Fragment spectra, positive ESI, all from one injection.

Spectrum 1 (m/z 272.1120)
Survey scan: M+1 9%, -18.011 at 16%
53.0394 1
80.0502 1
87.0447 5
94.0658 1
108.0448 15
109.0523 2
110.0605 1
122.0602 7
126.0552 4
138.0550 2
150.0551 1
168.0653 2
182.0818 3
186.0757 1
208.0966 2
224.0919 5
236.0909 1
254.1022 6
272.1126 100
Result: Best ion formula, uncertain: C12H18NO6+. It comes off at 9.7 min.
Peaks: 272.1126 precursor; 254.1022 C12H16NO5+ (loss of H2O); 224.0919 C11H14NO4+ (loss of CH4O2); 208.0966 C11H14NO3+ (loss of CH2O2 + H2O); 186.0757 C8H12NO4+ (loss of C4H6O2); 182.0818 C9H12NO3+ (loss of C3H6O3); 168.0653 C8H10NO3+; 150.0551 C8H8NO2+; 138.0550 C7H8NO2+; 126.0552 C6H8NO2+; 122.0602 C7H8NO+; 110.0605 C6H8NO+; 109.0523 C6H7NO+•; 108.0448 C6H6NO+; 87.0447 C4H7O2+

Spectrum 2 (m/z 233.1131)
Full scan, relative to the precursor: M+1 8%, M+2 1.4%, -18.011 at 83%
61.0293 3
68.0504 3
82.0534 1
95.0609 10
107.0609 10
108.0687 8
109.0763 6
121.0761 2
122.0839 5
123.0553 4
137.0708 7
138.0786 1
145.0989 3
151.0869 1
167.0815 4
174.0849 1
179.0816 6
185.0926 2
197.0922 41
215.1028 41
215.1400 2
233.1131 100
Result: C9H17N2O5+; most likely C9H16N2O5 as [M+H]+. No structure assigned. It comes off at 9.7 min.
Peaks: 233.1131 precursor; 215.1028 C9H15N2O4+ (loss of H2O); 197.0922 C9H13N2O3+ (loss of 2 H2O); 185.0926 C8H13N2O3+ (loss of CH4O2); 179.0816 C9H11N2O2+ (loss of 3 H2O); 167.0815 C8H11N2O2+ (loss of CH6O3); 137.0708 C7H9N2O+ (loss of C2H8O4); 123.0553 C6H7N2O+; 122.0839 C7H10N2+•; 121.0761 C7H9N2+; 109.0763 C6H9N2+; 108.0687 C6H8N2+•; 107.0609 C6H7N2+; 95.0609 C5H7N2+; 68.0504 C4H6N+; 61.0293 C2H5O2+
Chance of each structure for C9H16N2O5 [M+H]+: CC(O)c1ncc(C(O)C(O)C(O)CO)[nH]1 0.38; something else 0.62

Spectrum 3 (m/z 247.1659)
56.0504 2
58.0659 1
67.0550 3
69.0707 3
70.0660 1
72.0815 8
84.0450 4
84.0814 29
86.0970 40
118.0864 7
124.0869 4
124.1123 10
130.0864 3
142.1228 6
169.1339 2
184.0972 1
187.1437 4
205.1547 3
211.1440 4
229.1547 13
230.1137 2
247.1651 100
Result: C11H23N2O4+; most likely C11H22N2O4 as [M+H]+. No structure assigned. Class: Carboxylic acids and derivatives. It comes off at 9.9 min.
Peaks: 247.1651 precursor; 229.1547 C11H21N2O3+ (loss of H2O); 211.1440 C11H19N2O2+ (loss of 2 H2O); 205.1547 C9H21N2O3+ (loss of C2H2O); 187.1437 C9H19N2O2+ (loss of C2H4O2); 169.1339 C9H17N2O+ (loss of C2H6O3); 142.1228 C8H16NO+; 130.0864 C6H12NO2+; 124.1123 C8H14N+; 118.0864 C5H12NO2+; 86.0970 C5H12N+; 84.0814 C5H10N+; 84.0450 C4H6NO+; 72.0815 C4H10N+; 69.0707 C5H9+; 67.0550 C5H7+; 56.0504 C3H6N+

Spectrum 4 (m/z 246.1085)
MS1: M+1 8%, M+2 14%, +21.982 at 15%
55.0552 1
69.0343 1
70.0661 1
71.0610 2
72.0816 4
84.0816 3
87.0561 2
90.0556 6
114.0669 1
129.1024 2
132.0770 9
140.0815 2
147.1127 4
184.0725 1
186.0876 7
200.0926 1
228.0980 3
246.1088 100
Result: Best ion formula, uncertain: C9H16N3O5+. It comes off at 10.1 min.
Peaks: 246.1088 precursor; 228.0980 C9H14N3O4+ (loss of H2O); 186.0876 C7H12N3O3+ (loss of C2H4O2); 184.0725 C7H10N3O3+ (loss of C2H6O2); 147.1127 C6H15N2O2+ (loss of C3HNO3); 140.0815 C6H10N3O+; 132.0770 C4H10N3O2+; 129.1024 C6H13N2O+; 114.0669 C4H8N3O+; 90.0556 C3H8NO2+; 87.0561 C3H7N2O+; 84.0816 C5H10N+; 72.0816 C4H10N+; 71.0610 C3H7N2+; 70.0661 C4H8N+; 69.0343 C4H5O+; 55.0552 C4H7+
Chance of each structure for C9H15N3O5 [M+H]+: CN(CC(=O)O)C(=N)NCCCC(=O)C(=O)O (in silico) 0.18; something else 0.82

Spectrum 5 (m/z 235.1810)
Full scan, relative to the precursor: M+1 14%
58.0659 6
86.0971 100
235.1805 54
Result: C14H23N2O+; most likely C14H22N2O as [M+H]+. No structure assigned. It comes off at 10.5 min.
Peaks: 235.1805 precursor; 86.0971 C5H12N+; 58.0659 C3H8N+

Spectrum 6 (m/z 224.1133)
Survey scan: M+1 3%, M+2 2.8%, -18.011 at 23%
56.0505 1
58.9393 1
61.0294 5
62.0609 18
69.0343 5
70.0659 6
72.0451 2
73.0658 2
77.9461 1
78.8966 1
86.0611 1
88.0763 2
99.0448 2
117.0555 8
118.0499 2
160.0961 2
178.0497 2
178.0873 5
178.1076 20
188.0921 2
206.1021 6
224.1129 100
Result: C8H18NO6+; most likely C8H17NO6 as [M+H]+. No structure assigned. It comes off at 10.8 min.
Peaks: 224.1129 precursor; 206.1021 C8H16NO5+ (loss of H2O); 188.0921 C8H14NO4+ (loss of 2 H2O); 178.1076 C7H16NO4+ (loss of CH2O2); 160.0961 C7H14NO3+ (loss of CH2O2 + H2O); 118.0499 C4H8NO3+; 117.0555 C5H9O3+; 99.0448 C5H7O2+; 88.0763 C4H10NO+; 86.0611 C4H8NO+; 73.0658 C4H9O+; 72.0451 C3H6NO+; 70.0659 C4H8N+; 69.0343 C4H5O+; 62.0609 C2H8NO+; 61.0294 C2H5O2+; 56.0505 C3H6N+
Chance of each structure for C8H17NO6 [M+H]+: CC(NCC(O)C(O)C(O)CO)C(=O)O 0.21; O=C(O)C(CC(O)C(O)CO)NCCO (in silico) 0.04; CC(O)C(OC(CO)OCCN)C(=O)O 0.04; something else 0.71

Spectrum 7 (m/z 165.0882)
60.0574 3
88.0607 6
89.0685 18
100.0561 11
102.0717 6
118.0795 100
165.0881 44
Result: No confident match or formula. It comes off at 10.9 min.

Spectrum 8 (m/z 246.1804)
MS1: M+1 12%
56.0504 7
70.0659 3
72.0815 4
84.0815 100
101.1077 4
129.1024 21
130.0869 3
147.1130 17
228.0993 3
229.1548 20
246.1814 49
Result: C11H24N3O3+; most likely C11H23N3O3 as [M+H]+. No structure assigned. It comes off at 10.9 min.
Peaks: 246.1814 precursor; 229.1548 C11H21N2O3+ (loss of NH3); 147.1130 C6H15N2O2+ (loss of C5H9NO); 129.1024 C6H13N2O+; 101.1077 C5H13N2+; 84.0815 C5H10N+; 72.0815 C4H10N+; 56.0504 C3H6N+
Chance of each structure for C11H23N3O3 [M+H]+: Lysylvaline, CC(C)C(NC(=O)C(N)CCCCN)C(=O)O 0.30; Valyllysine, CC(C)C(N)C(=O)NC(CCCCN)C(=O)O 0.05; something else 0.65

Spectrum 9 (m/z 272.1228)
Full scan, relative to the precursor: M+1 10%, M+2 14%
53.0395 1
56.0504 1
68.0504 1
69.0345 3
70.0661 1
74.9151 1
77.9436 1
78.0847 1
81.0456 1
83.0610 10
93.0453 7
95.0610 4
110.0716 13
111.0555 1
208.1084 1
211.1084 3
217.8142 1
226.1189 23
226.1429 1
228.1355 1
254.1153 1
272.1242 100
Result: C11H18N3O5+; most likely C11H17N3O5 as [M+H]+. No structure assigned. It comes off at 10.9 min.
Peaks: 272.1242 precursor; 254.1153 C11H16N3O4+ (loss of H2O); 228.1355 C10H18N3O3+ (loss of CO2); 226.1189 C10H16N3O3+ (loss of CH2O2); 211.1084 C10H15N2O3+ (loss of CH3NO2); 208.1084 C10H14N3O2+ (loss of CH2O2 + H2O); 110.0716 C5H8N3+; 95.0610 C5H7N2+; 93.0453 C5H5N2+; 83.0610 C4H7N2+; 70.0661 C4H8N+; 69.0345 C4H5O+; 68.0504 C4H6N+; 56.0504 C3H6N+

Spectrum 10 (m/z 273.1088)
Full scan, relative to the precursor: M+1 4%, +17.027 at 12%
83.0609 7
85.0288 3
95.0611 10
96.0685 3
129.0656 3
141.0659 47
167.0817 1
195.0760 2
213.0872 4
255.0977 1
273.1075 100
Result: Best ion formula, uncertain: C11H17N2O6+. It comes off at 11.0 min.
Peaks: 273.1075 precursor; 213.0872 C9H13N2O4+ (loss of C2H4O2); 195.0760 C9H11N2O3+ (loss of C2H6O3); 141.0659 C6H9N2O2+; 129.0656 C5H9N2O2+; 95.0611 C5H7N2+; 85.0288 C4H5O2+; 83.0609 C4H7N2+
Chance of each structure for C11H16N2O6 [M+H]+: CCc1cn(C2OC(CO)C(O)C2O)c(=O)[nH]c1=O 0.08; Cc1c(C)n(C2OC(CO)C(O)C2O)c(=O)[nH]c1=O 0.04; something else 0.88

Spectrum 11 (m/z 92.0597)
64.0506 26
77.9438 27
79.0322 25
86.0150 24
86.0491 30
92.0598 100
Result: No confident match or formula. It comes off at 11.2 min.

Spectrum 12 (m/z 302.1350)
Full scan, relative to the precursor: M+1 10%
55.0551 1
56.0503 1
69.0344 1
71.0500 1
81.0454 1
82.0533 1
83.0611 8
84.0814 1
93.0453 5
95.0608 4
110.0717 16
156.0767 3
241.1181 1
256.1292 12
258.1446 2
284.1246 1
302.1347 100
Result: C12H20N3O6+; most likely C12H19N3O6 as [M+H]+. No structure assigned. It comes off at 11.4 min.
Peaks: 302.1347 precursor; 258.1446 C11H20N3O4+ (loss of CO2); 256.1292 C11H18N3O4+ (loss of CH2O2); 241.1181 C11H17N2O4+ (loss of CH3NO2); 156.0767 C6H10N3O2+; 110.0717 C5H8N3+; 95.0608 C5H7N2+; 93.0453 C5H5N2+; 84.0814 C5H10N+; 83.0611 C4H7N2+; 81.0454 C4H5N2+; 69.0344 C4H5O+; 56.0503 C3H6N+

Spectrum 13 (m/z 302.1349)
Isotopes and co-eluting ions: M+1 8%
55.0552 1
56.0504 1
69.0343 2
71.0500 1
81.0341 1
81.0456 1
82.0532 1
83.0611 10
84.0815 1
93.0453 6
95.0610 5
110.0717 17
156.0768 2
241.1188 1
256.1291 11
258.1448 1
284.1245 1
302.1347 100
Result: C12H20N3O6+; most likely C12H19N3O6 as [M+H]+. No structure assigned. It comes off at 11.4 min.
Peaks: 302.1347 precursor; 284.1245 C12H18N3O5+ (loss of H2O); 258.1448 C11H20N3O4+ (loss of CO2); 256.1291 C11H18N3O4+ (loss of CH2O2); 241.1188 C11H17N2O4+ (loss of CH3NO2); 156.0768 C6H10N3O2+; 110.0717 C5H8N3+; 95.0610 C5H7N2+; 93.0453 C5H5N2+; 84.0815 C5H10N+; 83.0611 C4H7N2+; 81.0456 C4H5N2+; 71.0500 C4H7O+; 69.0343 C4H5O+; 56.0504 C3H6N+; 55.0552 C4H7+

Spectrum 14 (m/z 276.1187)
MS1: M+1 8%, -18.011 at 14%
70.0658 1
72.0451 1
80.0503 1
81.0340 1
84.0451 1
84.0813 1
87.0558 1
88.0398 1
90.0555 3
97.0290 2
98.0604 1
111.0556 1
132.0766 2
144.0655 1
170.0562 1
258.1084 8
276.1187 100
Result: Best ion formula, uncertain: C10H18N3O6+. It comes off at 11.6 min.
Peaks: 276.1187 precursor; 258.1084 C10H16N3O5+ (loss of H2O); 170.0562 C6H8N3O3+; 144.0655 C6H10NO3+; 132.0766 C4H10N3O2+; 111.0556 C5H7N2O+; 98.0604 C5H8NO+; 97.0290 C5H5O2+; 90.0555 C3H8NO2+; 88.0398 C3H6NO2+; 87.0558 C3H7N2O+; 84.0813 C5H10N+; 84.0451 C4H6NO+; 81.0340 C5H5O+; 80.0503 C5H6N+; 72.0451 C3H6NO+; 70.0658 C4H8N+

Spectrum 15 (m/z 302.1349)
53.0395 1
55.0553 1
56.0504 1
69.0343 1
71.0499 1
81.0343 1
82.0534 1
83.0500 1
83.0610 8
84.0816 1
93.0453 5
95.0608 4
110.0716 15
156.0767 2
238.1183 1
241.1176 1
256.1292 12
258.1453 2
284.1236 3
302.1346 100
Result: C12H20N3O6+; most likely C12H19N3O6 as [M+H]+. No structure assigned. Class: Carboxylic acids and derivatives. It comes off at 11.6 min.
Peaks: 302.1346 precursor; 284.1236 C12H18N3O5+ (loss of H2O); 258.1453 C11H20N3O4+ (loss of CO2); 256.1292 C11H18N3O4+ (loss of CH2O2); 241.1176 C11H17N2O4+ (loss of CH3NO2); 156.0767 C6H10N3O2+; 110.0716 C5H8N3+; 95.0608 C5H7N2+; 93.0453 C5H5N2+; 84.0816 C5H10N+; 83.0610 C4H7N2+; 83.0500 C5H7O+; 81.0343 C5H5O+; 69.0343 C4H5O+; 56.0504 C3H6N+; 55.0553 C4H7+

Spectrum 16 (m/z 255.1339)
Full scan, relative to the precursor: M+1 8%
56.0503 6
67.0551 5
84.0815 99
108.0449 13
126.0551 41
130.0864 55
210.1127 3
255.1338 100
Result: C12H19N2O4+; most likely C12H18N2O4 as [M+H]+. No structure assigned. It comes off at 11.9 min.
Peaks: 255.1338 precursor; 130.0864 C6H12NO2+; 126.0551 C6H8NO2+; 108.0449 C6H6NO+; 84.0815 C5H10N+; 67.0551 C5H7+; 56.0503 C3H6N+
Chance of each structure: NC(CCCC[n+]1cc(O)cc(CO)c1)C(=O)O as [M]+ 0.12; Pyridosine, Cc1cc(=O)c(O)cn1CCCCC(N)C(=O)O as [M+H]+ 0.10; Cc1c(O)c(=O)ccn1CCCCC(N)C(=O)O as [M+H]+ 0.04; something else 0.74

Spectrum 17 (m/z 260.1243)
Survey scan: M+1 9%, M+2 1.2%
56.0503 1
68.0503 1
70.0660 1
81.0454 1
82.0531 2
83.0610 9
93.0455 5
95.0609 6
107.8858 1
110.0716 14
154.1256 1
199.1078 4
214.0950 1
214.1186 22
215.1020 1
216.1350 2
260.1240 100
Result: C10H18N3O5+; most likely C10H17N3O5 as [M+H]+. No structure assigned. Class: Carboxylic acids and derivatives. It comes off at 12.1 min.
Peaks: 260.1240 precursor; 216.1350 C9H18N3O3+ (loss of CO2); 214.1186 C9H16N3O3+ (loss of CH2O2); 199.1078 C9H15N2O3+ (loss of CH3NO2); 110.0716 C5H8N3+; 95.0609 C5H7N2+; 93.0455 C5H5N2+; 83.0610 C4H7N2+

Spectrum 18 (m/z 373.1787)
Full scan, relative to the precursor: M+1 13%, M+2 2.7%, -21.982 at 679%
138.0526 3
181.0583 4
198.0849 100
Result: Ion formula C12H26N6NaO6+; adduct and structure open. It comes off at 12.4 min.
Peaks: 198.0849 C6H13N3NaO3+

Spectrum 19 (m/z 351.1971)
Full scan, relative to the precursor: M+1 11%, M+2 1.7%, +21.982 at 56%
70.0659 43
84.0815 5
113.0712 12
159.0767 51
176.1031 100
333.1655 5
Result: Ion formula C12H27N6O6+; adduct and structure open. It comes off at 12.5 min.
Peaks: 176.1031 C6H14N3O3+; 159.0767 C6H11N2O3+; 113.0712 C5H9N2O+; 84.0815 C5H10N+; 70.0659 C4H8N+

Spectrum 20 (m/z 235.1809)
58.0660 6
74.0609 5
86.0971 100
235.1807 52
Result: C14H23N2O+; most likely C14H22N2O as [M+H]+. No structure assigned. It comes off at 12.5 min.
Peaks: 235.1807 precursor; 86.0971 C5H12N+; 74.0609 C3H8NO+; 58.0660 C3H8N+

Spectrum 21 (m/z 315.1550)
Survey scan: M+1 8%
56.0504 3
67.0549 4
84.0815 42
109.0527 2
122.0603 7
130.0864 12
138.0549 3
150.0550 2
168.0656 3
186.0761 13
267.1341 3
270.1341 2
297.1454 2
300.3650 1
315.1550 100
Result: Ion formula C14H23N2O6+; adduct and structure open. Class: Carboxylic acids and derivatives. It comes off at 12.6 min.
Peaks: 315.1550 precursor; 297.1454 C14H21N2O5+ (loss of H2O); 270.1341 C13H20NO5+ (loss of CH3NO); 267.1341 C13H19N2O4+ (loss of CH4O2); 186.0761 C8H12NO4+; 168.0656 C8H10NO3+; 138.0549 C7H8NO2+; 130.0864 C6H12NO2+; 122.0603 C7H8NO+; 84.0815 C5H10N+; 67.0549 C5H7+; 56.0504 C3H6N+

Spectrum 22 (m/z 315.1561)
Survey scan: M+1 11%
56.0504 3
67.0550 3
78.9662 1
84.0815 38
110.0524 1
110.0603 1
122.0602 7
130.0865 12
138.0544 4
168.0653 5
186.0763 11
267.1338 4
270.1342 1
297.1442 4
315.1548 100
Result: Ion formula C14H23N2O6+; adduct and structure open. It comes off at 12.9 min.
Peaks: 315.1548 precursor; 297.1442 C14H21N2O5+ (loss of H2O); 267.1338 C13H19N2O4+ (loss of CH4O2); 186.0763 C8H12NO4+; 168.0653 C8H10NO3+; 138.0544 C7H8NO2+; 130.0865 C6H12NO2+; 122.0602 C7H8NO+; 84.0815 C5H10N+; 67.0550 C5H7+; 56.0504 C3H6N+

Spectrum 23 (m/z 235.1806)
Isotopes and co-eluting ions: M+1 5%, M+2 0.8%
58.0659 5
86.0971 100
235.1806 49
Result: C14H23N2O+; most likely C14H22N2O as [M+H]+. No structure assigned. It comes off at 13.7 min.
Peaks: 235.1806 precursor; 86.0971 C5H12N+; 58.0659 C3H8N+

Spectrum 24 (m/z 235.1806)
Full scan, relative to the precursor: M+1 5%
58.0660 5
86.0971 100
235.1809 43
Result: C14H23N2O+; most likely C14H22N2O as [M+H]+. No structure assigned. It comes off at 15.0 min.
Peaks: 235.1809 precursor; 86.0971 C5H12N+; 58.0660 C3H8N+

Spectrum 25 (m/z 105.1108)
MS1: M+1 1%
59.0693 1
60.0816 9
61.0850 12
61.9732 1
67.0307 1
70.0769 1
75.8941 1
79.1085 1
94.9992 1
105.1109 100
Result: No annotation. It comes off at 15.6 min.

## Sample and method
Species: Homo sapiens
MS platform: Thermo Q Exactive HF hybrid Orbitrap
Study design: Global polar stool metabolomics in children at high risk of peanut allergy, comparing those who developed peanut allergy with those who stayed tolerant. Stool was sampled in infancy and again in mid-childhood from the same children.
Sample: clinical group: not peanut allergic (tolerant); material: feces; chromatography: HILIC; SeQuant ZIC-pHILIC (150 x 2.1 mm,5um); allergic infant: Tolerant 8 yrs
Study: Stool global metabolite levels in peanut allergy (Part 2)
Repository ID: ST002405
